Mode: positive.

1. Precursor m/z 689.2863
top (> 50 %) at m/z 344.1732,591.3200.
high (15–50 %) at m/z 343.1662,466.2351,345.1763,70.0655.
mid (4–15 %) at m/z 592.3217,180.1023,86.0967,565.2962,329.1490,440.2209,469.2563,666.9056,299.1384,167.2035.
Ion C30H49N4O10S2+; neutral C30H48N4O10S2, RDBE 9; structure open. Retention 3.4 min.
Peak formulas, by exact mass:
591.3200 C30H47N4O6S+
440.2209 C21H34N3O5S+
180.1023 C10H14NO2+
86.0967 C5H12N+
70.0655 C4H8N+

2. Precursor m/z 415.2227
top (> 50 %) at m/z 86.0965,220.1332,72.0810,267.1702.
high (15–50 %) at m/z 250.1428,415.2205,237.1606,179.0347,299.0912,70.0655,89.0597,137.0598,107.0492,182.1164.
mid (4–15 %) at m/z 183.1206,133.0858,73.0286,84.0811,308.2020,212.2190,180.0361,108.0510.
Likely formula C23H30N2O5 ([M+H]+, ion C23H31N2O5+). Class: Phenols. Retention 3.4 min.
Candidates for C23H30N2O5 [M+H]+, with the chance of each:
COc1cc(CCC(=O)NCCCCNC(=O)CCc2ccc(O)cc2)ccc1O (in silico) (21%)
other (79%)
Peak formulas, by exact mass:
415.2205 C23H31N2O5+ precursor
308.2020 C21H26NO+
299.0912 C17H15O5+
267.1702 C14H23N2O3+
250.1428 C14H20NO3+
237.1606 C13H21N2O2+
220.1332 C13H18NO2+
179.0347 C9H7O4+
137.0598 C8H9O2+
107.0492 C7H7O+
86.0965 C5H12N+
84.0811 C5H10N+
73.0286 C3H5O2+
72.0810 C4H10N+
70.0655 C4H8N+

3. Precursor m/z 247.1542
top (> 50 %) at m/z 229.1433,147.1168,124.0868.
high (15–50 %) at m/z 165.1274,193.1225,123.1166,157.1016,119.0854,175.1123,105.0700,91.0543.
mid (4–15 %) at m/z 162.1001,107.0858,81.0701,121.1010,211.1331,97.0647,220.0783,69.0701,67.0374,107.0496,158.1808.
Likely formula C12H22O5 ([M+H]+, ion C12H23O5+). Retention 3.4 min.
Candidates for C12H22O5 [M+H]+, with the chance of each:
3-hydroxydodecanedioic acid, O=C(O)CCCCCCCCC(O)CC(=O)O (30%)
6-hydroxydodecanedioic acid, O=C(O)CCCCCC(O)CCCCC(=O)O (8%)
5-hydroxydodecanedioic acid, O=C(O)CCCCCCC(O)CCCC(=O)O (5%)
other (57%)
Peak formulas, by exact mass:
229.1433 C12H21O4+
211.1331 C12H19O3+
193.1225 C12H17O2+
175.1123 C12H15O+
165.1274 C11H17O+
157.1016 C12H13+
147.1168 C11H15+
123.1166 C9H15+
121.1010 C9H13+
119.0854 C9H11+
107.0858 C8H11+
107.0496 C7H7O+
105.0700 C8H9+
97.0647 C6H9O+
91.0543 C7H7+
81.0701 C6H9+
69.0701 C5H9+

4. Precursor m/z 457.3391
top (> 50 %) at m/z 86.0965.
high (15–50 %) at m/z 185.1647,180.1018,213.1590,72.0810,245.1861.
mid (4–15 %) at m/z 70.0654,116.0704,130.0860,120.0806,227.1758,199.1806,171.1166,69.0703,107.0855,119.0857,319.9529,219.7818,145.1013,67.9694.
Likely formula C23H44N4O5 ([M+H]+, ion C23H45N4O5+). Retention 3.5 min.
Peak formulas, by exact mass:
245.1861 C12H25N2O3+
227.1758 C12H23N2O2+
213.1590 C11H21N2O2+
199.1806 C11H23N2O+
185.1647 C10H21N2O+
180.1018 C10H14NO2+
171.1166 C13H15+
145.1013 C11H13+
130.0860 C6H12NO2+
120.0806 C8H10N+
119.0857 C9H11+
116.0704 C5H10NO2+
107.0855 C8H11+
86.0965 C5H12N+
72.0810 C4H10N+
70.0654 C4H8N+
69.0703 C5H9+

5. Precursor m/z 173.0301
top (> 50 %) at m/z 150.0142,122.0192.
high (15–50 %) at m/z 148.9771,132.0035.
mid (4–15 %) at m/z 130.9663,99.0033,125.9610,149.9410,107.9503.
No confident match or formula. Retention 3.5 min.

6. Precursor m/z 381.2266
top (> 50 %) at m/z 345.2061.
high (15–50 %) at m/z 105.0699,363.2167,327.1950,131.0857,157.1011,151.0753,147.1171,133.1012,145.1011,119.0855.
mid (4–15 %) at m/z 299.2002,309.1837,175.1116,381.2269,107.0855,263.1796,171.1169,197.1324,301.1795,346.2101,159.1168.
Tentative composition C21H33O6+. Class: Steroids and steroid derivatives. Retention 3.6 min.
Peak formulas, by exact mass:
381.2269 C21H33O6+ precursor
363.2167 C21H31O5+
345.2061 C21H29O4+
327.1950 C21H27O3+
309.1837 C21H25O2+
301.1795 C19H25O3+
299.2002 C20H27O2+
263.1796 C20H23+
197.1324 C15H17+
175.1116 C12H15O+
171.1169 C13H15+
159.1168 C12H15+
157.1011 C12H13+
151.0753 C9H11O2+
147.1171 C11H15+
145.1011 C11H13+
133.1012 C10H13+
131.0857 C10H11+
119.0855 C9H11+
107.0855 C8H11+
105.0699 C8H9+

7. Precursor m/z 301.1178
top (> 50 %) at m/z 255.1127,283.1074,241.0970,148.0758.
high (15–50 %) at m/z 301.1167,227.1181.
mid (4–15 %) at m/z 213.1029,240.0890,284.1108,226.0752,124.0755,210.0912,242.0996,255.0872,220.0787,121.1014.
Likely formula C16H16N2O4 ([M+H]+, ion C16H17N2O4+). Retention 3.6 min.
Candidates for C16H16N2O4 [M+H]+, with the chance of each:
C=CC1=C(C)C(=CC2=C(C)C(=CCC(=O)O)C(=O)N2)NC1=O (in silico) (5%)
C=CC1=C(C)C(=O)NC1=CC1=C(C)C(=CCC(=O)O)C(=O)N1 (in silico) (5%)
other (90%)
Peak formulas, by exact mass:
301.1167 C16H17N2O4+ precursor
283.1074 C16H15N2O3+
255.1127 C15H15N2O2+
241.0970 C14H13N2O2+
240.0890 C14H12N2O2+•
227.1181 C14H15N2O+
213.1029 C13H13N2O+
210.0912 C14H12NO+
148.0758 C9H10NO+
124.0755 C7H10NO+
121.1014 C9H13+

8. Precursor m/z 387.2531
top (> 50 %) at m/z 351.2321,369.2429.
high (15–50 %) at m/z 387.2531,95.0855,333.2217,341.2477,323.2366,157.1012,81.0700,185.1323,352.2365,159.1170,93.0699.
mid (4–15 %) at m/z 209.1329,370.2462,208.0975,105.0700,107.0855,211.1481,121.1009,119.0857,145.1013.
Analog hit: 3alpha,6beta,7beta,12alpha-Tetrahydroxy-5beta-cholan-24-oic Acid | CC(CCC(=O)O)C1CCC2C3C(O)C(O)C4CC(O)CCC4(C)C3CC(O)C12C | [M+H-2H2O]+ | delta -2.0157 | -H2. Ion formula C24H35O4+. The link is tentative. Retention 3.6 min.
Peak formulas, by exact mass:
387.2531 C24H35O4+ precursor
369.2429 C24H33O3+
351.2321 C24H31O2+
333.2217 C24H29O+
323.2366 C23H31O+
211.1481 C16H19+
209.1329 C16H17+
185.1323 C14H17+
159.1170 C12H15+
157.1012 C12H13+
145.1013 C11H13+
119.0857 C9H11+
107.0855 C8H11+
105.0700 C8H9+
95.0855 C7H11+
93.0699 C7H9+

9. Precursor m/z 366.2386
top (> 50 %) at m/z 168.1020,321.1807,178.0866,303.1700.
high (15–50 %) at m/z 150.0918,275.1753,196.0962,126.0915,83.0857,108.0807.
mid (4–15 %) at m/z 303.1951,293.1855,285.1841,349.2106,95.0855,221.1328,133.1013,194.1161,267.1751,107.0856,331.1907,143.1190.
Best formula C19H31N3O4 as [M+H]+; not identified further. Retention 3.7 min.
Peak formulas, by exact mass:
349.2106 C19H29N2O4+
321.1807 C17H25N2O4+
303.1700 C17H23N2O3+
293.1855 C16H25N2O3+
275.1753 C16H23N2O2+
221.1328 C17H17+
196.0962 C10H14NO3+
178.0866 C10H12NO2+
168.1020 C9H14NO2+
150.0918 C9H12NO+
133.1013 C10H13+
126.0915 C7H12NO+
108.0807 C7H10N+
107.0856 C8H11+
95.0855 C7H11+
83.0857 C6H11+

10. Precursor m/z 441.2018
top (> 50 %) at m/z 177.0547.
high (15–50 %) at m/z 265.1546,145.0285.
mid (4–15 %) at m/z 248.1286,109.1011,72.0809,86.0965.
Formula C24H28N2O6, ion [M+H]+. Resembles Diferuloyl putrescine (COc1cc(C=CC(=O)NCCCCNC(=O)C=Cc2ccc(O)c(OC)c2)ccc1O) but not peak for peak; possibly an isomer. Belongs to Benzenoids > Phenols. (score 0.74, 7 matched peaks). Retention 3.7 min.
Peak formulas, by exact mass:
265.1546 C14H21N2O3+
248.1286 C14H18NO3+
177.0547 C10H9O3+
145.0285 C9H5O2+

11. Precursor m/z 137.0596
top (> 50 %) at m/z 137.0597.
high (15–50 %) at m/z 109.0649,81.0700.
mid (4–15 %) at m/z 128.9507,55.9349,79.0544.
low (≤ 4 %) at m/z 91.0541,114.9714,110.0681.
The ion is C8H9O2+. Retention 3.9 min.
Peak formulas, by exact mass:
137.0597 C8H9O2+ precursor
109.0649 C7H9O+
91.0541 C7H7+
81.0700 C6H9+
79.0544 C6H7+

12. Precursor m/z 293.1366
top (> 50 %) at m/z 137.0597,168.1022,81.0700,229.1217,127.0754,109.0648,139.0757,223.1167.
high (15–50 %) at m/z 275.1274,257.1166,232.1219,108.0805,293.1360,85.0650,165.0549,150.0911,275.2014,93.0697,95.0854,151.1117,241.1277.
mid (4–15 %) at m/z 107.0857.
The ion is C16H21O5+. Retention 3.9 min.
Peak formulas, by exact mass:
293.1360 C16H21O5+ precursor
275.1274 C16H19O4+
257.1166 C16H17O3+
229.1217 C15H17O2+
165.0549 C9H9O3+
151.1117 C10H15O+
139.0757 C8H11O2+
137.0597 C8H9O2+
127.0754 C7H11O2+
109.0648 C7H9O+
107.0857 C8H11+
95.0854 C7H11+
93.0697 C7H9+
85.0650 C5H9O+
81.0700 C6H9+

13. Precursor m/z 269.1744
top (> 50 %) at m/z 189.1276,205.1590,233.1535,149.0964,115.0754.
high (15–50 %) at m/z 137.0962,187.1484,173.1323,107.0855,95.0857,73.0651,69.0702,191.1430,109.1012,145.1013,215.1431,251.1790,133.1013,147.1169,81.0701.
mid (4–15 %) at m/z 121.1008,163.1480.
Likely formula C15H24O4 ([M+H]+, ion C15H25O4+). Retention 4.0 min.
Candidates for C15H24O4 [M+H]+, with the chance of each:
CC1=CC(=O)CC(C)(C)C1(O)CCC(C)CC(=O)O (45%)
other (55%)
Peak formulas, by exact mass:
233.1535 C15H21O2+
215.1431 C15H19O+
205.1590 C14H21O+
191.1430 C13H19O+
189.1276 C13H17O+
187.1484 C14H19+
173.1323 C13H17+
163.1480 C12H19+
149.0964 C10H13O+
147.1169 C11H15+
145.1013 C11H13+
137.0962 C9H13O+
133.1013 C10H13+
121.1008 C9H13+
115.0754 C6H11O2+
109.1012 C8H13+
107.0855 C8H11+
95.0857 C7H11+
81.0701 C6H9+
73.0651 C4H9O+
69.0702 C5H9+

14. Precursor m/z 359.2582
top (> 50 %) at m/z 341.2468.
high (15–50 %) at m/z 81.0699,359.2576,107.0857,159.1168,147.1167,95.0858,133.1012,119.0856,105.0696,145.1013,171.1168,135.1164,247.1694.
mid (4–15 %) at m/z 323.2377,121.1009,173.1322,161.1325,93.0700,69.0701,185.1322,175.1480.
Level 3: related to the [M+H-H2O]+ ion of Deoxycholic acid, CC(CCC(=O)O)C1CCC2C3CCC4CC(O)CCC4(C)C3CC(O)C12C, with -CH4 (-16.0313 Da). That gives C23H35O3+. The link is tentative. Retention 4.1 min.
Peak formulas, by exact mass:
359.2576 C23H35O3+ precursor
341.2468 C23H33O2+
323.2377 C23H31O+
185.1322 C14H17+
175.1480 C13H19+
173.1322 C13H17+
171.1168 C13H15+
161.1325 C12H17+
159.1168 C12H15+
147.1167 C11H15+
145.1013 C11H13+
135.1164 C10H15+
133.1012 C10H13+
121.1009 C9H13+
119.0856 C9H11+
107.0857 C8H11+
105.0696 C8H9+
95.0858 C7H11+
93.0700 C7H9+
81.0699 C6H9+
69.0701 C5H9+

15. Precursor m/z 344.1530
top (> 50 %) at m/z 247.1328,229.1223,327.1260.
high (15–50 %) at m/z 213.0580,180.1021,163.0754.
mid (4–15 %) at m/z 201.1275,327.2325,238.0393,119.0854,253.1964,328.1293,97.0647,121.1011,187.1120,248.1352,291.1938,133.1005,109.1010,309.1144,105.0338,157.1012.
Likely formula C16H22O5S ([M+NH4]+, ion C16H26NO5S+). Retention 4.1 min.
Peak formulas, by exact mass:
327.1260 C16H23O5S+
309.1144 C16H21O4S+
247.1328 C15H19O3+
229.1223 C15H17O2+
213.0580 C10H13O3S+
201.1275 C14H17O+
187.1120 C13H15O+
180.1021 C10H14NO2+
163.0754 C10H11O2+
157.1012 C12H13+
133.1005 C10H13+
121.1011 C9H13+
119.0854 C9H11+
109.1010 C8H13+
105.0338 C7H5O+
97.0647 C6H9O+

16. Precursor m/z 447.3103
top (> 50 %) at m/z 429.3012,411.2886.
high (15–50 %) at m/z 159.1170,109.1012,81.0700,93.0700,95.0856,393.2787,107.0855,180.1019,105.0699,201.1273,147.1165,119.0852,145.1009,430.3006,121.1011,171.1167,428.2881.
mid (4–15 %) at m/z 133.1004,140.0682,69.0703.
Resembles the [M+H]+ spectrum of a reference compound (CC(CCC(=O)O)C1CCC2C3CC(=O)C4CC(O)CCC4(C)C3CCC12C, m/z 391.2843); the precursor differs by +C3H4O. That gives C27H42O5 ([M+H]+). The scaffold is a hypothesis. Retention 4.2 min.
Peak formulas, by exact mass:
429.3012 C27H41O4+
411.2886 C27H39O3+
393.2787 C27H37O2+
201.1273 C14H17O+
171.1167 C13H15+
159.1170 C12H15+
147.1165 C11H15+
145.1009 C11H13+
133.1004 C10H13+
121.1011 C9H13+
119.0852 C9H11+
109.1012 C8H13+
107.0855 C8H11+
105.0699 C8H9+
95.0856 C7H11+
93.0700 C7H9+
81.0700 C6H9+
69.0703 C5H9+

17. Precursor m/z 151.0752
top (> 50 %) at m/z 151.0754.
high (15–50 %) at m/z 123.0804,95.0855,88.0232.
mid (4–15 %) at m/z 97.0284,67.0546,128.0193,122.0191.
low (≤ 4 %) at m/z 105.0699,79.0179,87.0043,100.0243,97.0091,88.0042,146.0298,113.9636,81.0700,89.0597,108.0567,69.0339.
The ion is C9H11O2+. Retention 4.3 min.
Peak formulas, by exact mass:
151.0754 C9H11O2+ precursor
123.0804 C8H11O+
105.0699 C8H9+
97.0284 C5H5O2+
95.0855 C7H11+
81.0700 C6H9+
79.0179 C5H3O+
69.0339 C4H5O+
67.0546 C5H7+

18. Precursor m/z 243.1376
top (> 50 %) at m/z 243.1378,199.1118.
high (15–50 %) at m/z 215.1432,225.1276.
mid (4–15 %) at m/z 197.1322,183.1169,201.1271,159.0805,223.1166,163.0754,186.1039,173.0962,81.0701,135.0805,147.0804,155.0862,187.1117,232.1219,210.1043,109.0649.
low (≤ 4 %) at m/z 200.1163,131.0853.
The ion is C16H19O2+. Retention 4.3 min.
Peak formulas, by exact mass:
243.1378 C16H19O2+ precursor
225.1276 C16H17O+
215.1432 C15H19O+
201.1271 C14H17O+
199.1118 C14H15O+
197.1322 C15H17+
187.1117 C13H15O+
186.1039 C13H14O+•
183.1169 C14H15+
173.0962 C12H13O+
163.0754 C10H11O2+
159.0805 C11H11O+
155.0862 C12H11+
147.0804 C10H11O+
135.0805 C9H11O+
131.0853 C10H11+
109.0649 C7H9O+
81.0701 C6H9+

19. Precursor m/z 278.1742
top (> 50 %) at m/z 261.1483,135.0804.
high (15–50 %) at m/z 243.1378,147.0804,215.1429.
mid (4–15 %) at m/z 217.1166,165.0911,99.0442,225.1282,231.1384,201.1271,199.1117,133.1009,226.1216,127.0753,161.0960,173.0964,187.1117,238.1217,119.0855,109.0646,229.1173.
The ion is C16H24NO3+. Retention 4.3 min.
Peak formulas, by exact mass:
261.1483 C16H21O3+
243.1378 C16H19O2+
231.1384 C15H19O2+
226.1216 C15H16NO+
225.1282 C16H17O+
215.1429 C15H19O+
201.1271 C14H17O+
199.1117 C14H15O+
187.1117 C13H15O+
173.0964 C12H13O+
165.0911 C10H13O2+
161.0960 C11H13O+
147.0804 C10H11O+
135.0804 C9H11O+
133.1009 C10H13+
127.0753 C7H11O2+
119.0855 C9H11+
109.0646 C7H9O+
99.0442 C5H7O2+

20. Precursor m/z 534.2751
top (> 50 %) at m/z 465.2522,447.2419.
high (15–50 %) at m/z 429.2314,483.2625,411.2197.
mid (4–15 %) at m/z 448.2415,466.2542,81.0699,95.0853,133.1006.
No annotation. Retention 4.3 min.

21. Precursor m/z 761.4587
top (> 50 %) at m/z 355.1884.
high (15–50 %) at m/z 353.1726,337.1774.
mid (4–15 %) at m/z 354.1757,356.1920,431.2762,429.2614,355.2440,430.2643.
Unassigned. Retention 4.6 min.

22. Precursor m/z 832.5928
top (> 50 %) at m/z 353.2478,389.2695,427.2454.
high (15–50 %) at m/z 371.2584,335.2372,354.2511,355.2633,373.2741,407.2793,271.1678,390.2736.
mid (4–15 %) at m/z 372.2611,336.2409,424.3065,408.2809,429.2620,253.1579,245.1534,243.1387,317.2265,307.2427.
No annotation. Retention 4.6 min.

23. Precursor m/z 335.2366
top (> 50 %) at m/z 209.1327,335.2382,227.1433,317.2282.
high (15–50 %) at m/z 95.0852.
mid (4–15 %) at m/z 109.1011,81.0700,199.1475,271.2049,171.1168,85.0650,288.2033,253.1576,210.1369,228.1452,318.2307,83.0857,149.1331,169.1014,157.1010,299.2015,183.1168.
Tentative composition C24H31O+. Retention 4.6 min.
Peak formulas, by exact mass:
335.2382 C24H31O+ precursor
317.2282 C24H29+
271.2049 C19H27O+
253.1576 C18H21O+
227.1433 C16H19O+
209.1327 C16H17+
199.1475 C15H19+
183.1168 C14H15+
171.1168 C13H15+
169.1014 C13H13+
157.1010 C12H13+
149.1331 C11H17+
109.1011 C8H13+
95.0852 C7H11+
85.0650 C5H9O+
83.0857 C6H11+
81.0700 C6H9+

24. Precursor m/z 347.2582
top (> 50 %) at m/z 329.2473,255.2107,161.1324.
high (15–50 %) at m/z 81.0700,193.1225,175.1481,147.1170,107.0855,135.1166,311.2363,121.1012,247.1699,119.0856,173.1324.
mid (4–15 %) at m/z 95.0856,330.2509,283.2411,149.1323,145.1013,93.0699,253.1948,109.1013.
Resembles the [M+H-2H2O]+ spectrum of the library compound (CC(C(O)CC(=O)O)C1CCC2C3C(O)CC4CC(O)CCC4(C)C3CCC12C, m/z 373.2737); the precursor differs by -C2H2. That gives C22H35O3+. The scaffold is a hypothesis. Retention 4.6 min.
Peak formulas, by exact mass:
329.2473 C22H33O2+
311.2363 C22H31O+
255.2107 C19H27+
247.1699 C16H23O2+
193.1225 C12H17O2+
175.1481 C13H19+
173.1324 C13H17+
161.1324 C12H17+
149.1323 C11H17+
147.1170 C11H15+
145.1013 C11H13+
135.1166 C10H15+
121.1012 C9H13+
119.0856 C9H11+
109.1013 C8H13+
107.0855 C8H11+
95.0856 C7H11+
93.0699 C7H9+
81.0700 C6H9+

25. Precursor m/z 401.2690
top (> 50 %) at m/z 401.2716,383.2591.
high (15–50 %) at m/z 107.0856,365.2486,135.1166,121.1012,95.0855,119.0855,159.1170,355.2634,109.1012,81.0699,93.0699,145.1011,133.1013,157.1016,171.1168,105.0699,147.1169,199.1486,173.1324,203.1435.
Level 3: related to the [M+H-H2O]+ ion of 9-acetyl-17-hydroxy-10,14-dimethyl-20-oxahexacyclo[11.9.0.0<2,10>.0<4,9>.0<14, 19>.0<19,21>]docosane, CC(=O)C12CCCCC1CC1C3CC4OC45CC(O)CCC5(C)C3CCC12C, with +O2 (+31.9898 Da). That gives C25H37O4+. Most simply two more oxygens, position undetermined. The scaffold is a hypothesis. Retention 4.8 min.
Peak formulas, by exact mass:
401.2716 C25H37O4+ precursor
383.2591 C25H35O3+
365.2486 C25H33O2+
203.1435 C14H19O+
199.1486 C15H19+
173.1324 C13H17+
171.1168 C13H15+
159.1170 C12H15+
157.1016 C12H13+
147.1169 C11H15+
145.1011 C11H13+
135.1166 C10H15+
133.1013 C10H13+
121.1012 C9H13+
119.0855 C9H11+
109.1012 C8H13+
107.0856 C8H11+
105.0699 C8H9+
95.0855 C7H11+
93.0699 C7H9+
81.0699 C6H9+

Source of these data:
Organism: Rattus norvegicus
MS platform: maXis
Material: feces
Method: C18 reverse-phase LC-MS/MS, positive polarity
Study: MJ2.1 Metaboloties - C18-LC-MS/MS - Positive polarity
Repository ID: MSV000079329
